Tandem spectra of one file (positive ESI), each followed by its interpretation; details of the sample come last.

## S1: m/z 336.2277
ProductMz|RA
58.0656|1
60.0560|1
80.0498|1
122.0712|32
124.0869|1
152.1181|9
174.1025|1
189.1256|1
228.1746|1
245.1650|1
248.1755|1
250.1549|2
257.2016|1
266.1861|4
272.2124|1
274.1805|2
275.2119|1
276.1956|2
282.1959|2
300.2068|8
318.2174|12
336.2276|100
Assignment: Likely formula C18H29N3O3 ([M+H]+, ion C18H30N3O3+). tR 4.0 min.
Peaks: 122.0712: C6H8N3+; 124.0869: C6H10N3+; 152.1181: C8H14N3+; 250.1549: C13H20N3O2+ loss of C5H10O; 266.1861: C14H24N3O2+ loss of C4H6O; 272.2124: C17H26N3+ loss of CH2O2 + H2O; 274.1805: C17H24NO2+ loss of CH6N2O; 276.1956: C17H26NO2+ loss of CH4N2O; 282.1959: C18H24N3+ loss of 3 H2O; 300.2068: C18H26N3O+ loss of 2 H2O; 318.2174: C18H28N3O2+ loss of H2O; 336.2276: precursor

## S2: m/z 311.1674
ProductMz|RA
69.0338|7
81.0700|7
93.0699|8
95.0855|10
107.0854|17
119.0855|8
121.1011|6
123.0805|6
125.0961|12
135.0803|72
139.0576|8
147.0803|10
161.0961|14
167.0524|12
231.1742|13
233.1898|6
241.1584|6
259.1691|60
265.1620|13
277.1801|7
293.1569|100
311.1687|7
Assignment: Best ion formula, uncertain: C17H27O3S+. tR 4.1 min.
Peaks: 69.0338: C4H5O+; 81.0700: C6H9+; 93.0699: C7H9+; 95.0855: C7H11+; 107.0854: C8H11+; 119.0855: C9H11+; 121.1011: C9H13+; 123.0805: C8H11O+; 125.0961: C8H13O+; 135.0803: C9H11O+; 139.0576: C8H11S+; 147.0803: C10H11O+; 161.0961: C11H13O+; 167.0524: C9H11OS+; 231.1742: C16H23O+ loss of CH4O2S; 233.1898: C16H25O+ loss of CH2O2S; 241.1584: C17H21O+ loss of H6O2S; 259.1691: C17H23O2+ loss of H4OS; 265.1620: C16H25OS+ loss of CH2O2; 277.1801: C17H25O3+ loss of H2S; 293.1569: C17H25O2S+ loss of H2O; 311.1687: precursor

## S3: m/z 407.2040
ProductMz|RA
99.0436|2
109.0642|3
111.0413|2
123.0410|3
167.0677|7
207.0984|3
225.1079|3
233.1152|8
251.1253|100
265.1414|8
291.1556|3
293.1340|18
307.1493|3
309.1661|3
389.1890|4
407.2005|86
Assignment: No annotation. tR 3.9 min.

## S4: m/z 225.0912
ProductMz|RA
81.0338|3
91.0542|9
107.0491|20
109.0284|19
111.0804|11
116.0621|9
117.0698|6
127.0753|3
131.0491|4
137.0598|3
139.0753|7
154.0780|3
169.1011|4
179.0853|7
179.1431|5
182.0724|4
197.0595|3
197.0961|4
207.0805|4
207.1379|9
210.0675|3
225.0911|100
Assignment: Composition C15H13O2+; not identified further. tR 3.6 min.
Peaks: 81.0338: C5H5O+; 91.0542: C7H7+; 107.0491: C7H7O+; 109.0284: C6H5O2+; 116.0621: C9H8+•; 117.0698: C9H9+; 131.0491: C9H7O+ loss of C6H6O; 137.0598: C8H9O2+ loss of C7H4; 154.0780: C12H10+•; 169.1011: C13H13+ loss of C2O2; 179.0853: C14H11+ loss of CH2O2; 182.0724: C13H10O+•; 197.0595: C13H9O2+ loss of C2H4; 197.0961: C14H13O+ loss of CO; 207.0805: C15H11O+ loss of H2O; 210.0675: C14H10O2+•; 225.0911: precursor

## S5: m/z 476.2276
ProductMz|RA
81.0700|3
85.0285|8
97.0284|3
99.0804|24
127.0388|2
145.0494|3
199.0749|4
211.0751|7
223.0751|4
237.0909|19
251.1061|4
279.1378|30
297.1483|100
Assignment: Likely formula C25H30O8 ([M+NH4]+, ion C25H34NO8+). tR 4.0 min.
Possible structures for C25H30O8 [M+NH4]+ (probability): O=C1CCCCc2ccc(O)c(c2)-c2cc(ccc2OC2OC(CO)C(O)C(O)C2O)CC1 0.14; O=C1CCCCc2ccc(OC3OC(CO)C(O)C(O)C3O)c(c2)Oc2ccc(cc2)CC1 0.11; something else 0.75
Peaks: 85.0285: C4H5O2+; 99.0804: C6H11O+; 211.0751: C14H11O2+; 223.0751: C15H11O2+; 237.0909: C16H13O2+; 279.1378: C19H19O2+; 297.1483: C19H21O3+

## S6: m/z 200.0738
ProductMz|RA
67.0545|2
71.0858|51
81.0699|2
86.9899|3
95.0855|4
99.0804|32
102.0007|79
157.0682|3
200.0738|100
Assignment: Likely formula C9H13NO2S ([M+H]+, ion C9H14NO2S+). tR 4.2 min.
Peaks: 71.0858: C5H11+; 86.9899: C3H3OS+; 95.0855: C7H11+; 99.0804: C6H11O+; 102.0007: C3H4NOS+ loss of C6H10O; 200.0738: precursor

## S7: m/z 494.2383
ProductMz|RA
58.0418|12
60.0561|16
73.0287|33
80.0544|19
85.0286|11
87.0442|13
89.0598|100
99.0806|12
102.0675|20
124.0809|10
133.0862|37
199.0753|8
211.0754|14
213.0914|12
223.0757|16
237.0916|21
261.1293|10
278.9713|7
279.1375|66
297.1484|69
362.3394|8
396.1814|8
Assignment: Likely formula C25H32O9 ([M+NH4]+, ion C25H36NO9+). tR 3.5 min.
Peaks: 73.0287: C3H5O2+; 85.0286: C4H5O2+; 87.0442: C4H7O2+; 89.0598: C4H9O2+; 99.0806: C6H11O+; 133.0862: C6H13O3+; 199.0753: C13H11O2+; 211.0754: C14H11O2+; 213.0914: C14H13O2+; 223.0757: C15H11O2+; 237.0916: C16H13O2+; 297.1484: C19H21O3+; 396.1814: C23H26NO5+ loss of C2H10O4

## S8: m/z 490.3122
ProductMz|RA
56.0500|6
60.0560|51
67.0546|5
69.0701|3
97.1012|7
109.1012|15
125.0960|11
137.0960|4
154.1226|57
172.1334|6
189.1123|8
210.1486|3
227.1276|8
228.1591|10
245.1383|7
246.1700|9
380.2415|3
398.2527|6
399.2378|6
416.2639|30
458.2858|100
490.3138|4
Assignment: Likely formula C23H43N3O8 ([M+H]+, ion C23H44N3O8+). tR 4.1 min.
Peaks: 56.0500: C3H6N+; 67.0546: C5H7+; 97.1012: C7H13+; 109.1012: C8H13+; 125.0960: C8H13O+; 154.1226: C9H16NO+; 172.1334: C9H18NO2+; 189.1123: C9H17O4+; 227.1276: C12H19O4+; 228.1591: C12H22NO3+; 245.1383: C12H21O5+; 246.1700: C12H24NO4+; 398.2527: C21H36NO6+ loss of C2H8N2O2; 399.2378: C21H35O7+ loss of C2H9N3O; 416.2639: C21H38NO7+ loss of C2H6N2O; 458.2858: C22H40N3O7+ loss of CH4O; 490.3138: precursor

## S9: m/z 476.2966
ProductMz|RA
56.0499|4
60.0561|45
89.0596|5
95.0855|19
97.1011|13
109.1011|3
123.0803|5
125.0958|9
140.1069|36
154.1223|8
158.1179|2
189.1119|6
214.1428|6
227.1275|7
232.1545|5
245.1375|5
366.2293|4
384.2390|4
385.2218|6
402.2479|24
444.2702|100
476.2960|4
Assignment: Likely formula C22H41N3O8 ([M+H]+, ion C22H42N3O8+). tR 3.9 min.
Peaks: 89.0596: C4H9O2+; 95.0855: C7H11+; 97.1011: C7H13+; 123.0803: C8H11O+; 125.0958: C8H13O+; 140.1069: C8H14NO+; 154.1223: C9H16NO+; 189.1119: C9H17O4+; 214.1428: C11H20NO3+; 227.1275: C12H19O4+; 232.1545: C11H22NO4+; 245.1375: C12H21O5+; 385.2218: C20H33O7+ loss of C2H9N3O; 402.2479: C20H36NO7+ loss of C2H6N2O; 444.2702: C21H38N3O7+ loss of CH4O; 476.2960: precursor

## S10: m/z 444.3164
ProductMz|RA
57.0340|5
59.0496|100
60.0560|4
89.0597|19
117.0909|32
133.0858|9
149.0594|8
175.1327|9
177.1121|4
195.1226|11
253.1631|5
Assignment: Likely formula C20H42O9 ([M+NH4]+, ion C20H46NO9+). Class: Organooxygen compounds. tR 3.5 min.
Possible structures for C20H42O9 [M+NH4]+ (probability): CC(CO)OCC(C)OCC(C)OCC(C)OCCOCCOCCOCCO (in silico) 0.17; CC(O)COC(C)COC(C)COC(C)COCCOCCOCCOCCO (in silico) 0.03; something else 0.80
Peaks: 57.0340: C3H5O+; 59.0496: C3H7O+; 89.0597: C4H9O2+; 117.0909: C6H13O2+; 133.0858: C6H13O3+; 149.0594: C9H9O2+; 175.1327: C9H19O3+; 195.1226: C8H19O5+

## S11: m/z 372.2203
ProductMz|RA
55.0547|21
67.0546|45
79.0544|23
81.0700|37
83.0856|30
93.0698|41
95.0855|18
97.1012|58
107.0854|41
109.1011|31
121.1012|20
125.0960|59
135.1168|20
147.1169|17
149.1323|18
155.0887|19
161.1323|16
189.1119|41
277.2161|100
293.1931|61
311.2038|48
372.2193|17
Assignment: C19H34NO4S+ fits the precursor and fragments; [M+H]+ of C19H33NO4S. Structure not assigned. tR 4.1 min.
Peaks: 55.0547: C4H7+; 67.0546: C5H7+; 79.0544: C6H7+; 81.0700: C6H9+; 83.0856: C6H11+; 93.0698: C7H9+; 95.0855: C7H11+; 97.1012: C7H13+; 107.0854: C8H11+; 109.1011: C8H13+; 121.1012: C9H13+; 125.0960: C8H13O+; 135.1168: C10H15+; 147.1169: C11H15+; 149.1323: C11H17+; 155.0887: C9H15S+; 161.1323: C12H17+; 189.1119: C9H17O4+; 277.2161: C18H29O2+ loss of CH5NO2S; 293.1931: C18H29OS+ loss of CH5NO3; 311.2038: C18H31O2S+ loss of CH3NO2; 372.2193: precursor

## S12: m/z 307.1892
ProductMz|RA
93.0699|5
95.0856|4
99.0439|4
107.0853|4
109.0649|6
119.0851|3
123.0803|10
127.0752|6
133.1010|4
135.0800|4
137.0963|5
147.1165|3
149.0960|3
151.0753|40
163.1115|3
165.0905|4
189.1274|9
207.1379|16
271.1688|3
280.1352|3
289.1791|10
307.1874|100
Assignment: Unassigned. tR 4.2 min.

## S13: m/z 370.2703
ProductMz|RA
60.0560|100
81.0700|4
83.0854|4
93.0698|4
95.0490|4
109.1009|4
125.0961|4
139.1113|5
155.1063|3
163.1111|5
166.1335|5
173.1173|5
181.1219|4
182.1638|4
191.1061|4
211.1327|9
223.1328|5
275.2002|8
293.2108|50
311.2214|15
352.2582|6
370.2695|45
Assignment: The ion is best explained as C19H36N3O4+. tR 4.0 min.
Peaks: 81.0700: C6H9+; 139.1113: C9H15O+; 163.1111: C11H15O+; 166.1335: C9H16N3+; 173.1173: C9H17O3+; 181.1219: C11H17O2+; 211.1327: C12H19O3+; 223.1328: C13H19O3+; 275.2002: C18H27O2+ loss of CH9N3O2; 293.2108: C18H29O3+ loss of CH7N3O; 311.2214: C18H31O4+ loss of CH5N3; 352.2582: C19H34N3O3+ loss of H2O; 370.2695: precursor

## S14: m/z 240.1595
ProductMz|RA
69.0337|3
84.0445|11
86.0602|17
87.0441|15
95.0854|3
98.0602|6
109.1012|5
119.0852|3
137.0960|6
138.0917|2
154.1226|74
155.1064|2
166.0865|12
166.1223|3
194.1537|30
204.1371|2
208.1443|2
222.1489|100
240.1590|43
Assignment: Composition C13H22NO3+; not identified further. tR 3.7 min.
Peaks: 84.0445: C4H6NO+; 86.0602: C4H8NO+; 87.0441: C4H7O2+; 98.0602: C5H8NO+; 109.1012: C8H13+; 137.0960: C9H13O+; 154.1226: C9H16NO+ loss of C4H6O2; 166.0865: C9H12NO2+ loss of C4H10O; 194.1537: C12H20NO+ loss of CH2O2; 222.1489: C13H20NO2+ loss of H2O; 240.1590: precursor

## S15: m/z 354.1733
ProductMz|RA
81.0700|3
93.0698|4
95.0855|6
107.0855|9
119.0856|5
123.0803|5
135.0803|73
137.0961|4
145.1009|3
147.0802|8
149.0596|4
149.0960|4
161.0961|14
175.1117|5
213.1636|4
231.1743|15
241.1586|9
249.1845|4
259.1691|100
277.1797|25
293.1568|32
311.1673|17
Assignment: Composition C18H28NO4S+; not identified further. tR 4.1 min.
Peaks: 93.0698: C7H9+; 95.0855: C7H11+; 107.0855: C8H11+; 119.0856: C9H11+; 123.0803: C8H11O+; 135.0803: C9H11O+; 147.0802: C10H11O+; 149.0596: C9H9O2+; 149.0960: C10H13O+; 161.0961: C11H13O+; 175.1117: C12H15O+; 231.1743: C16H23O+; 241.1586: C17H21O+; 249.1845: C16H25O2+; 259.1691: C17H23O2+ loss of CH5NO2S; 277.1797: C17H25O3+ loss of CH3NOS; 293.1568: C17H25O2S+ loss of CH3NO2; 311.1673: C17H27O3S+ loss of HNCO

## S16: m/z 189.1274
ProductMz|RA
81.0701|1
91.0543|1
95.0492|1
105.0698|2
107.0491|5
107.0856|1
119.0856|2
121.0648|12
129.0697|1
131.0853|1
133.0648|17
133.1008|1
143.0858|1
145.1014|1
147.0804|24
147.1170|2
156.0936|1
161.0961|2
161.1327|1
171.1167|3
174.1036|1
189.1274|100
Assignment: Level 3: related to the [M+H-H2O]+ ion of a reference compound, Cc1ccc2c(c1)C1(C(C)C)CCC2(C)OO1, with -C2H2 (-26.0157 Da). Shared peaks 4, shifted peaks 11. That gives C13H17O+. The scaffold is a hypothesis. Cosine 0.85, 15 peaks. tR 3.8 min.
Peaks: 81.0701: C6H9+; 91.0543: C7H7+ loss of C6H10O; 95.0492: C6H7O+ loss of C7H10; 105.0698: C8H9+ loss of C5H8O; 107.0856: C8H11+ loss of C5H6O; 119.0856: C9H11+ loss of C4H6O; 121.0648: C8H9O+ loss of C5H8; 129.0697: C10H9+ loss of C3H8O; 131.0853: C10H11+ loss of C3H6O; 133.0648: C9H9O+ loss of C4H8; 133.1008: C10H13+ loss of C3H4O; 145.1014: C11H13+ loss of C2H4O; 147.0804: C10H11O+ loss of C3H6; 147.1170: C11H15+ loss of C2H2O; 161.0961: C11H13O+ loss of C2H4; 161.1327: C12H17+ loss of CO; 171.1167: C13H15+ loss of H2O; 189.1274: precursor

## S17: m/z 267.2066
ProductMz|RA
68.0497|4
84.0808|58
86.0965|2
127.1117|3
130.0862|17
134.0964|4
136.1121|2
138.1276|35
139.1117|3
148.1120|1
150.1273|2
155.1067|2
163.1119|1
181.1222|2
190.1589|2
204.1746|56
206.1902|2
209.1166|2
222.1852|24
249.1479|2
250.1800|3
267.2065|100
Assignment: Composition C15H27N2O2+; not identified further. Class: Carboxylic acids and derivatives. tR 4.2 min.
Peaks: 68.0497: C4H6N+; 84.0808: C5H10N+; 127.1117: C8H15O+; 130.0862: C6H12NO2+; 134.0964: C9H12N+; 138.1276: C9H16N+; 139.1117: C9H15O+; 204.1746: C14H22N+ loss of CH5NO2; 222.1852: C14H24NO+ loss of CH3NO; 250.1800: C15H24NO2+ loss of NH3; 267.2065: precursor

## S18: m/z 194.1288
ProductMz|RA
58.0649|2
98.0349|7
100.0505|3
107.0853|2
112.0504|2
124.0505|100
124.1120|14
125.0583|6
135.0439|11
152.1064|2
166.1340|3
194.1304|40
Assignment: Composition C10H16N3O+; not identified further. tR 3.8 min.
Peaks: 98.0349: C3H4N3O+ loss of C7H12; 124.0505: C5H6N3O+ loss of C5H10; 124.1120: C8H14N+ loss of C2H2N2O; 194.1304: precursor

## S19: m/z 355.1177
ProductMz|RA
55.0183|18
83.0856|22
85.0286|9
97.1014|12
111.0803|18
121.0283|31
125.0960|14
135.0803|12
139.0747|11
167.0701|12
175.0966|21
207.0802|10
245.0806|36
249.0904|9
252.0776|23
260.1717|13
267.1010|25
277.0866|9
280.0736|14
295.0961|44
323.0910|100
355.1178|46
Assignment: Likely formula C20H18O6 ([M+H]+, ion C20H19O6+). tR 4.1 min.
Peaks: 55.0183: C3H3O+; 83.0856: C6H11+; 85.0286: C4H5O2+; 111.0803: C7H11O+; 121.0283: C7H5O2+; 125.0960: C8H13O+; 135.0803: C9H11O+; 139.0747: C8H11O2+; 167.0701: C9H11O3+; 207.0802: C15H11O+; 245.0806: C14H13O4+; 249.0904: C17H13O2+; 252.0776: C16H12O3+•; 267.1010: C17H15O3+ loss of C3H4O3; 277.0866: C18H13O3+ loss of C2H6O3; 280.0736: C17H12O4+•; 295.0961: C18H15O4+ loss of C2H4O2; 323.0910: C19H15O5+ loss of CH4O; 355.1178: precursor

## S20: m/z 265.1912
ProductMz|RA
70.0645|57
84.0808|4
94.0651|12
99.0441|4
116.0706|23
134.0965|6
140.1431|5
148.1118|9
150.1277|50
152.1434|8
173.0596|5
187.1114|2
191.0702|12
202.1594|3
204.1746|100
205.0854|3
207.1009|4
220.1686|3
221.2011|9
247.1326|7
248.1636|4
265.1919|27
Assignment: Formula only (level 4): ion C15H25N2O2+; adduct uncertain. tR 4.0 min.
Peaks: 70.0645: C4H8N+; 94.0651: C6H8N+; 99.0441: C5H7O2+; 116.0706: C5H10NO2+; 134.0965: C9H12N+; 140.1431: C9H18N+; 148.1118: C10H14N+; 150.1277: C10H16N+; 152.1434: C10H18N+; 204.1746: C14H22N+ loss of CH3NO2; 221.2011: C14H25N2+ loss of CO2; 248.1636: C15H22NO2+ loss of NH3; 265.1919: precursor

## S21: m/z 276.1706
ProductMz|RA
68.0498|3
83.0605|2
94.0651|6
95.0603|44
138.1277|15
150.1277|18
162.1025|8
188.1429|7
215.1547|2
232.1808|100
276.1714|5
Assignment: Composition C15H22N3O2+; not identified further. tR 3.5 min.
Possible structures for C15H21N3O2 [M+H]+ (probability): CCCCCc1cccn1C(Cc1cnc[nH]1)C(=O)O (in silico) 0.12; something else 0.88
Peaks: 94.0651: C6H8N+; 95.0603: C5H7N2+; 138.1277: C9H16N+; 150.1277: C10H16N+; 162.1025: C9H12N3+; 188.1429: C13H18N+ loss of C2H4N2O2; 232.1808: C14H22N3+ loss of CO2; 276.1714: precursor

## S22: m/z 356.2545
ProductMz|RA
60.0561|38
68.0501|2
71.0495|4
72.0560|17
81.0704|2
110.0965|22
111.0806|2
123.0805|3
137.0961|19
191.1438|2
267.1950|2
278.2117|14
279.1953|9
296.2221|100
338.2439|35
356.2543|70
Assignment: Likely formula C18H33N3O4 ([M+H]+, ion C18H34N3O4+). tR 3.8 min.
Peaks: 110.0965: C7H12N+; 137.0961: C9H13O+; 278.2117: C17H28NO2+ loss of CH6N2O2; 279.1953: C17H27O3+ loss of CH7N3O; 296.2221: C17H30NO3+ loss of CH4N2O; 338.2439: C18H32N3O3+ loss of H2O; 356.2543: precursor

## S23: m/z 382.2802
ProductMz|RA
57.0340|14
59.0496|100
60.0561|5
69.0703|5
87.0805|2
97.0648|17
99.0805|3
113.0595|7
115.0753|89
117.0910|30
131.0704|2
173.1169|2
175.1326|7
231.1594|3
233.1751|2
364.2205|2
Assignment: Likely formula C18H36O7 ([M+NH4]+, ion C18H40NO7+). Class: Organooxygen compounds. tR 3.9 min.
Peaks: 57.0340: C3H5O+; 59.0496: C3H7O+; 69.0703: C5H9+; 97.0648: C6H9O+; 113.0595: C6H9O2+; 115.0753: C6H11O2+; 117.0910: C6H13O2+; 175.1326: C9H19O3+

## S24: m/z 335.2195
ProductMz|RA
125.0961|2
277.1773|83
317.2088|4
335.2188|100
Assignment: Likely formula C18H32O4 ([M+Na]+, ion C18H32NaO4+). tR 4.1 min.
Peaks: 277.1773: C15H26NaO3+ loss of C3H6O; 317.2088: C18H30NaO3+ loss of H2O; 335.2188: precursor

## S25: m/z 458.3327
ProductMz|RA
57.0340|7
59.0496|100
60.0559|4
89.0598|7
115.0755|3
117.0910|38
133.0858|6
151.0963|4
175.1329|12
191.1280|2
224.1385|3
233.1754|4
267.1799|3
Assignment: Likely formula C21H44O9 ([M+NH4]+, ion C21H48NO9+). Class: Organooxygen compounds. tR 3.7 min.
Possible structures for C21H44O9 [M+NH4]+ (probability): CC(CO)OCC(C)OCC(C)OCC(C)OCC(C)OCCOCCOCCO (in silico) 0.16; CC(CO)OCC(C)OCC(C)OCC(C)OCC(C)OCC(C)OCC(O)CO 0.06; something else 0.78
Peaks: 57.0340: C3H5O+; 59.0496: C3H7O+; 89.0598: C4H9O2+; 117.0910: C6H13O2+; 133.0858: C6H13O3+; 151.0963: C6H15O4+; 175.1329: C9H19O3+

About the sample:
Source given for the study: environmental samples
Mass spectrometer: Q Exactive
Method: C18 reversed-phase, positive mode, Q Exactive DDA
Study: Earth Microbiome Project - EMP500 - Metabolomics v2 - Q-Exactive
